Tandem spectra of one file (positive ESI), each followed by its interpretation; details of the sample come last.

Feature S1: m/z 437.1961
69.0706 24 C5H9+
155.0104 12
295.0601 18 C17H11O5+ loss of C9H18O
323.0914 9
337.1073 14 C20H17O5+ loss of C6H12O
338.2774 9
339.2899 10
351.1233 28 C21H19O5+ loss of C5H10O
365.1391 11
369.1332 103 C21H21O6+ loss of C5H8
381.1331 310 C22H21O6+ loss of C4H8
382.1367 23
395.1489 72 C23H23O6+ loss of C3H6
437.1956 999 C26H29O6+ precursor
Annotation: Likely formula C26H28O6 ([M+H]+, ion C26H29O6+). tR 50.4 min.

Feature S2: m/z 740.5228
67.0550 58 C5H7+
81.0705 94 C6H9+
89.0603 41
95.0860 89 C7H11+
109.1016 47 C8H13+
121.1014 39
123.1170 61 C9H15+
133.0861 42
263.2368 128 C18H31O+
306.2790 44 C20H36NO+
325.2737 110 C20H37O3+
337.2735 53 C21H37O3+
599.5032 999 C39H67O4+ loss of C2H8NO4P
600.5065 131
Annotation: phosphatidylethanolamine; PE 36:4; C41H74NO8P; [M+H]+. tR 50.5 min.

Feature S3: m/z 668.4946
87.0447 15
89.0603 156 C4H9O2+
95.0861 13
109.1015 15
133.0860 130 C6H13O3+
177.1122 36
245.2265 34
263.2372 22
307.2630 161 C20H35O2+
323.2581 19
324.2614 24
325.2736 999 C20H37O3+
326.2771 35
650.6448 13
Annotation: Likely formula C34H66O11 ([M+NH4]+, ion C34H70NO11+). tR 50.6 min.

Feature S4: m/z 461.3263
69.0706 262 C5H9+
83.0861 210 C6H11+
121.0650 123 C8H9O+
125.1326 195 C9H17+
191.1066 458 C12H15O2+
221.0961 106 C16H13O+
245.1535 290 C16H21O2+
249.0909 125
303.2316 173 C20H31O2+ loss of C8H14O3
305.2473 999 C20H33O2+ loss of C8H12O3
397.3100 459 C27H41O2+ loss of CH2O2 + H2O
425.3047 672 C28H41O3+ loss of 2 H2O
443.3152 543 C28H43O4+ loss of H2O
461.3257 309 C28H45O5+ precursor
Annotation: Ion formula C28H45O5+; adduct and structure open. tR 50.6 min.

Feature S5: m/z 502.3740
71.0863 231 C5H11+
85.1018 201 C6H13+
87.0447 82 C4H7O2+
89.0603 953
121.0650 252 C8H9O+
133.0860 999
165.0911 542 C10H13O2+
177.1122 307
209.1173 269 C12H17O3+
247.2056 241 C17H27O+
271.1540 98 C14H23O5+
291.2317 615
359.2062 641 C18H31O7+ loss of C9H21N
485.3474 171 C27H49O7+ loss of NH3
Annotation: Ion formula C27H52NO7+; adduct and structure open. tR 50.6 min.

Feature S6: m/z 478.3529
69.0706 352 C5H9+
83.0862 282 C6H11+
121.0651 149 C8H9O+
125.1327 269 C9H17+
139.0754 148 C8H11O2+
191.1066 447 C12H15O2+
245.1536 260 C16H21O2+
303.2317 182 C20H31O2+ loss of C8H17NO3
305.2473 999 C20H33O2+ loss of C8H15NO3
381.3151 181 C27H41O+ loss of CH7NO4
397.3101 466 C27H41O2+ loss of CH7NO3
425.3049 732 C28H41O3+ loss of 2 H2O + NH3
443.3154 823 C28H43O4+ loss of H2O + NH3
461.3260 201 C28H45O5+ loss of NH3
Annotation: Ion formula C28H48NO5+; adduct and structure open. tR 50.6 min.

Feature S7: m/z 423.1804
279.0652 145 C17H11O4+ loss of C8H16O2
293.0807 204 C18H13O4+ loss of C7H14O2
319.0965 184 C20H15O4+ loss of C5H12O2
335.1248 79
336.1356 474 C21H20O4+•
337.1070 440 C20H17O5+ loss of C5H10O
346.1155 66
347.1285 78 C22H19O4+ loss of C3H8O2
386.1465 74
387.1594 72 C25H23O4+ loss of 2 H2O
391.1539 999 C24H23O5+ loss of CH4O
392.1576 79
405.1698 90 C25H25O5+ loss of H2O
423.1801 269 C25H27O6+ precursor
Annotation: Ion formula C25H27O6+; adduct and structure open. tR 50.6 min.

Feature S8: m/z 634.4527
71.0863 202 C5H11+ (*CCCCC)
85.1018 167 C6H13+ (*CCCCCC)
87.0446 198 C4H7O2+
89.0603 993 C4H9O2+ (*CCOCCO)
121.0650 91 C8H9O+
131.0704 94 C6H11O3+
133.0860 999 C6H13O3+ (*CCOCCOCCO)
147.0804 78 C10H11O+
165.0911 162 C10H13O2+
177.1122 329 C8H17O4+ (*CCOCCOCCOCCO)
209.1172 99 C12H17O3+
247.2056 197 C17H27O+ (*CCOc1ccc(CCCCCCCCC)cc1)
291.2317 614 C19H31O2+ (*CCOCCOc1ccc(CCCCCCCCC)cc1)
335.2578 106 C21H35O3+ (*CCOCCOCCOc1ccc(CCCCCCCCC)cc1)
Annotation: Nonoxynol-9, C33H60O10, [M+NH4]+, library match (level 2). SMILES CCCCCCCCCc1ccc(OCCOCCOCCOCCOCCOCCOCCOCCOCCO)cc1. tR 50.7 min.

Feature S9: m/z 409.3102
69.0706 647 C5H9+
81.0705 107 C6H9+
83.0861 291 C6H11+
95.0860 111 C7H11+
125.1327 147 C9H17+
239.1793 151 C18H23+ loss of C10H18O2
257.1898 577 C18H25O+ loss of C10H16O
267.1743 224 C19H23O+ loss of C9H18O
285.1848 733 C19H25O2+ loss of C9H16
373.1438 138
381.3150 857 C27H41O+ loss of CO
390.1779 111
391.2993 931 C28H39O+ loss of H2O
409.3095 999 C28H41O2+ precursor
Annotation: Ion formula C28H41O2+; adduct and structure open. tR 50.7 min.

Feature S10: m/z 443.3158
69.0706 372 C5H9+
81.0705 105 C6H9+
83.0862 202 C6H11+
125.1327 116 C9H17+
266.1666 139 C19H22O+•
283.1693 76 C19H23O2+ loss of C9H20O2
284.1772 284 C19H24O2+•
301.1799 101 C19H25O3+ loss of C9H18O
319.1903 140 C19H27O4+ loss of C9H16
381.3151 140 C27H41O+ loss of CH2O3
397.3102 165 C27H41O2+ loss of CH2O2
407.2947 84 C28H39O2+ loss of 2 H2O
425.3050 331 C28H41O3+ loss of H2O
443.3162 999 C28H43O4+ precursor
Annotation: Ion formula C28H43O4+; adduct and structure open. tR 50.7 min.

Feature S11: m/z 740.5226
67.0550 51 C5H7+
81.0705 82 C6H9+
89.0603 29
95.0860 79 C7H11+
109.1015 50 C8H13+
121.1013 32
123.1170 57 C9H15+
133.0860 29
263.2368 109 C18H31O+
306.2791 41 C20H36NO+
325.2737 69 C20H37O3+
337.2733 49
599.5030 999 C39H67O4+ loss of C2H8NO4P
600.5064 125
Annotation: Level 3: PE 36:4 | C41H74NO8P | [M+H]+. tR 50.7 min.

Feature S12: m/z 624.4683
72.0815 52
86.0970 28
89.0602 110 C4H9O2+
133.0860 104 C6H13O3+
177.1121 24
245.2263 45 C18H29+
263.2371 26
307.2630 160 C20H35O2+
324.2612 18
325.2735 999 C20H37O3+
326.2770 66
351.2642 60
369.2745 32
482.3588 21
Annotation: Likely formula C32H62O10 ([M+NH4]+, ion C32H66NO10+). tR 51.0 min.

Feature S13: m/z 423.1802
69.0706 128 C5H9+
279.0650 192 C17H11O4+ loss of C8H16O2
309.1119 83 C19H17O4+ loss of C6H10O2
319.0963 234 C20H15O4+ loss of C5H12O2
335.1237 143
336.1365 123 C21H20O4+•
337.1067 999 C20H17O5+ loss of C5H10O
347.1281 74 C22H19O4+ loss of C3H8O2
349.1068 315 C21H17O5+ loss of C4H10O
363.1226 121 C22H19O5+ loss of C3H8O
365.1384 61 C22H21O5+ loss of C3H6O
387.1589 106 C25H23O4+ loss of 2 H2O
391.1538 108 C24H23O5+ loss of CH4O
405.1695 556 C25H25O5+ loss of H2O
Annotation: Likely formula C25H26O6 ([M+H]+, ion C25H27O6+). tR 51.2 min.

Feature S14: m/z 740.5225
67.0550 49 C5H7+
81.0705 89 C6H9+
93.0703 29
95.0860 77 C7H11+
109.1015 55 C8H13+
121.1015 36
123.1170 53 C9H15+
135.1169 33
245.2263 30
263.2368 109 C18H31O+
306.2790 37
337.2734 43 C21H37O3+
599.5030 999 C39H67O4+ loss of C2H8NO4P
600.5065 142
Annotation: Lipid: PE 36:4 (C41H74NO8P, [M+H]+). tR 51.3 min.

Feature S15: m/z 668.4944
89.0602 197 C4H9O2+
95.0860 22
133.0860 164 C6H13O3+
177.1122 46 C8H17O4+
235.2422 22
245.2263 61 C18H29+
263.2369 50 C18H31O+
282.2787 20
300.2895 25
307.2630 211 C20H35O2+
325.2735 999 C20H37O3+
326.2771 57
369.2995 24
650.6445 30
Annotation: Likely formula C34H66O11 ([M+NH4]+, ion C34H70NO11+). tR 51.4 min.

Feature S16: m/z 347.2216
83.0861 121 C6H11+
135.0805 181 C9H11O+
151.1117 202 C10H15O+ loss of C11H16O3
219.1380 136 C14H19O2+ loss of C7H12O2
255.1742 443 C18H23O+ loss of C3H8O3
259.1327 177 C16H19O3+ loss of C5H12O
269.1899 362 C19H25O+ loss of C2H6O3
273.1848 247 C18H25O2+ loss of C3H6O2
287.2004 999 C19H27O2+ loss of C2H4O2
297.1848 276 C20H25O2+ loss of CH6O2
301.2161 144 C20H29O2+ loss of CH2O2
315.1953 689 C20H27O3+ loss of CH4O
329.2110 557 C21H29O3+ loss of H2O
347.2215 676 C21H31O4+ precursor
Annotation: Likely formula C21H30O4 ([M+H]+, ion C21H31O4+). tR 51.4 min.

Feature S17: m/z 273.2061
57.0707 51 C4H9+
71.0862 125 C5H11+
97.0652 34
101.0601 37
111.0443 259 C6H7O2+ loss of C9H22O2
115.0756 182 C6H11O2+ loss of C9H18O2
129.0547 292 C6H9O3+ loss of C9H20O
143.0702 684 C7H11O3+ loss of C8H18O
147.0651 85 C6H11O4+ loss of C9H18
149.0961 24
161.0808 999 C7H13O4+ loss of C8H16
162.0841 20
244.2634 36
255.0650 165
Annotation: Likely formula C15H28O4 ([M+H]+, ion C15H29O4+). tR 51.4 min.

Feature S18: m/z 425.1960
69.0706 158 C5H9+
123.0444 89 C7H7O2+
167.0340 46 C8H7O4+
179.0340 272 C9H7O4+
203.1068 91 C13H15O2+
255.0653 76 C15H11O4+ loss of C10H18O2
283.0601 999 C16H11O5+ loss of C9H18O
284.0637 51
301.0707 401 C16H13O6+ loss of C9H16
338.1105 30
339.1238 31
351.1229 50 C21H19O5+ loss of C4H10O
369.1333 67 C21H21O6+ loss of C4H8
407.2942 41
Annotation: Ion formula C25H29O6+; adduct and structure open. tR 51.4 min.

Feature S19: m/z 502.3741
71.0863 228 C5H11+
85.1018 188 C6H13+
87.0447 101 C4H7O2+
89.0603 999
121.0651 256 C8H9O+
133.0860 975
147.0805 86 C10H11O+
165.0911 525 C10H13O2+
177.1122 327
209.1173 260 C12H17O3+
247.2057 192 C17H27O+
291.2318 587
359.2063 527 C18H31O7+ loss of C9H21N
485.3474 158 C27H49O7+ loss of NH3
Annotation: Ion formula C27H52NO7+; adduct and structure open. tR 51.4 min.

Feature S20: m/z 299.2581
69.0706 685 C5H9+
81.0705 403 C6H9+
83.0862 999 C6H11+
95.0861 524 C7H11+
97.1017 976 C7H13+
109.1016 487 C8H13+ loss of C10H22O3
111.1172 607 C8H15+ loss of C10H20O3
123.1171 309 C9H15+ loss of C9H20O3
125.1327 252 C9H17+ loss of C9H18O3
175.1483 242
245.2264 452 C18H29+ loss of 3 H2O
263.2370 470 C18H31O+ loss of 2 H2O
281.2476 234 C18H33O2+ loss of H2O
299.2581 685 C18H35O3+ precursor
Annotation: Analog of FA 18:2; mass difference +18.0106, +H2O. 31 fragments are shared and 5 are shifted. That gives C18H35O3+. Likely change: water added: a hydrated form, or a less dehydrated ion of the same compound. Treat the relationship as a lead only. tR 51.5 min.

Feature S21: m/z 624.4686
72.0815 56
86.0970 31
89.0603 131 C4H9O2+
133.0860 124 C6H13O3+
177.1123 32
245.2264 66 C18H29+
263.2369 43 C18H31O+
307.2631 195 C20H35O2+
325.2736 999 C20H37O3+
326.2770 50
351.2642 69
369.2745 37
464.3488 20
482.3591 25
Annotation: Likely formula C32H62O10 ([M+NH4]+, ion C32H66NO10+). tR 51.5 min.

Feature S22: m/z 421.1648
279.0650 163 C17H11O4+ loss of C8H14O2
317.1171 27
319.0963 54 C20H15O4+ loss of C5H10O2
333.1121 53 C21H17O4+ loss of C4H8O2
334.1197 999 C21H18O4+•
335.1231 57
345.1120 109 C22H17O4+ loss of C3H8O2
361.1068 49 C22H17O5+ loss of C3H8O
363.1224 58 C22H19O5+ loss of C3H6O
375.1590 64 C24H23O4+ loss of CH2O2
385.1432 120 C25H21O4+ loss of 2 H2O
389.1382 188 C24H21O5+ loss of CH4O
403.1538 143 C25H23O5+ loss of H2O
421.1643 123 C25H25O6+ precursor
Annotation: Ion formula C25H25O6+; adduct and structure open. tR 51.5 min.

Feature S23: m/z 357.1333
123.0443 64 C7H7O2+
161.0961 19
177.0911 31
179.0339 76 C9H7O4+ loss of C11H14O2
249.1849 106
250.1883 24
255.0651 78 C15H11O4+ loss of C5H10O2
257.0808 27
283.0600 999 C16H11O5+ loss of C4H10O
284.0634 40
301.0706 468 C16H13O6+ loss of C4H8
302.0739 19
339.1228 21
357.1333 28 C20H21O6+ precursor
Annotation: Likely formula C20H20O6 ([M+H]+, ion C20H21O6+). tR 51.6 min.

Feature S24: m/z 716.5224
81.0705 62 C6H9+
89.0603 87
95.0860 62 C7H11+
109.1015 51 C8H13+
111.1172 101 C8H15+
123.1171 50 C9H15+
133.0860 90
133.1013 64 C10H13+
239.2369 60 C16H31O+
257.2263 86 C19H29+
329.2473 779 C22H33O2+
330.2507 52
575.5032 999 C37H67O4+ loss of C2H8NO4P
576.5066 90
Annotation: phosphatidylethanolamine; PE 34:2; C39H74NO8P; [M+H]+. tR 51.6 min.

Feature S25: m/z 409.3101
69.0706 759 C5H9+
74.0971 449
83.0861 358 C6H11+
95.0860 196 C7H11+
147.1168 208 C11H15+
149.1325 172 C11H17+
265.1586 171 C19H21O+ loss of C9H20O
267.1741 357 C19H23O+ loss of C9H18O
285.1848 250 C19H25O2+ loss of C9H16
321.2213 175 C23H29O+ loss of C5H12O
363.3043 307 C27H39+ loss of CH2O2
381.3150 594 C27H41O+ loss of CO
391.2993 999 C28H39O+ loss of H2O
409.3105 993 C28H41O2+ precursor
Annotation: Ion formula C28H41O2+; adduct and structure open. tR 51.7 min.

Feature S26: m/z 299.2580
69.0706 587 C5H9+
81.0705 398 C6H9+
83.0861 895 C6H11+
95.0860 497 C7H11+
97.1016 996 C7H13+
109.1015 402 C8H13+ loss of C10H22O3
111.1171 646 C8H15+ loss of C10H20O3
123.1170 300 C9H15+ loss of C9H20O3
161.1324 260 C12H17+ loss of C6H18O3
175.1482 263
245.2263 519 C18H29+ loss of 3 H2O
263.2368 479 C18H31O+ loss of 2 H2O
281.2473 245 C18H33O2+ loss of H2O
299.2578 999 C18H35O3+ precursor
Annotation: Ion formula C18H35O3+; adduct and structure open. tR 51.8 min.

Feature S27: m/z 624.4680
72.0815 65
86.0971 33
89.0603 146 C4H9O2+
133.0860 155 C6H13O3+
177.1121 35
235.2422 29
245.2264 75 C18H29+
263.2369 67 C18H31O+
307.2631 229 C20H35O2+
325.2736 999 C20H37O3+
326.2770 49
351.2644 79
369.2743 40
482.3588 31
Annotation: Likely formula C32H62O10 ([M+NH4]+, ion C32H66NO10+). tR 51.8 min.

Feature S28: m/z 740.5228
67.0550 50 C5H7+
81.0705 88 C6H9+
83.0861 29
95.0860 84 C7H11+
109.1015 56 C8H13+
121.1014 33
123.1170 51 C9H15+
135.1169 27
245.2262 29
263.2368 108 C18H31O+
306.2790 36
337.2734 45 C21H37O3+
599.5029 999 C39H67O4+ loss of C2H8NO4P
600.5065 130
Annotation: [M+H]+ of PE 36:4, C41H74NO8P (rule-based lipid annotation). tR 51.8 min.

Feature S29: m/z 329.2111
91.0547 22
98.9846 91
131.0526 26
149.0233 14
174.9921 26
187.1116 999 C13H15O+ loss of C8H14O2
188.1150 42
199.1117 22
213.1273 21
227.1429 51 C16H19O+ loss of C5H10O2
227.1792 17
269.1898 232 C19H25O+ loss of C2H4O2
270.1932 16
329.2108 293 C21H29O3+ precursor
Annotation: Ion formula C21H29O3+; adduct and structure open. tR 51.9 min.

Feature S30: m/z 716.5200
81.0705 38
89.0602 87
95.0860 41 C7H11+
111.1171 189 C8H15+
133.0860 112
133.1012 98 C10H13+
147.1168 86 C11H15+
177.1121 42
215.1795 53 C16H23+
257.2262 168 C19H29+
329.2472 999 C22H33O2+
330.2505 63
575.5031 575 C37H67O4+ loss of C2H8NO4P
576.5064 48
Annotation: Fragments are those of a phosphatidylethanolamine. Mass fits PE 34:2, C39H74NO8P, as [M+H]+. tR 51.9 min.

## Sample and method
Organism: Aspergillus nidulans
MS platform: Q Exactive
Preparation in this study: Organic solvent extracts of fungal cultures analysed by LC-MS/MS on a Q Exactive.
Run details: genotype: wild type; extract: organic solvent extract; strain: FGSC A4
Project: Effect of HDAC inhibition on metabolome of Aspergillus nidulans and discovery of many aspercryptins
Keywords: HDAC inhibition, natural products, Secondary Metabolites, aspercryptin, fellutamide
